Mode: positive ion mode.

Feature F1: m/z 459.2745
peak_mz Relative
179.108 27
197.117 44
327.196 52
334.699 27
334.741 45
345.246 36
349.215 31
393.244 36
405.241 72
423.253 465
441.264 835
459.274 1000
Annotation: The ion is C27H39O6+. (p = 0.99). It comes off at 325 s.

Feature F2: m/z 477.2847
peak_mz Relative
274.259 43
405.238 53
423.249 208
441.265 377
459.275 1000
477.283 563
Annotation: The ion is C27H41O7+. (p = 0.99). It comes off at 325 s.
Candidates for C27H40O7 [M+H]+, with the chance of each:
  Lucidenic acid O, C=C(CCC(=O)O)C1CC(O)C2(C)C3=C(C(=O)CC12C)C1(C)CCC(O)C(C)(CO)C1CC3O (8%)
  CC12CCC(O)C(C)(C)C1CC(O)C1=C2C(=O)CC2(C)C(C3(CO)OCCC3=O)CC(O)C12C (5%)
  none of these (87%)

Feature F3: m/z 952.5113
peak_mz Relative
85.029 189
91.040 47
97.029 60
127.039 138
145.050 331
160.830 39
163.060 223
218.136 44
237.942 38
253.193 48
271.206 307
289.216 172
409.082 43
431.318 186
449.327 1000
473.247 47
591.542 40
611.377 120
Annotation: C45H78NO20+; most likely C45H74O20 as [M+NH4]+. No structure assigned. (p = 0.99). It comes off at 325 s.

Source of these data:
Sample origin: Allium sativum
Mass spectrometer: Orbitrap Fusion
Study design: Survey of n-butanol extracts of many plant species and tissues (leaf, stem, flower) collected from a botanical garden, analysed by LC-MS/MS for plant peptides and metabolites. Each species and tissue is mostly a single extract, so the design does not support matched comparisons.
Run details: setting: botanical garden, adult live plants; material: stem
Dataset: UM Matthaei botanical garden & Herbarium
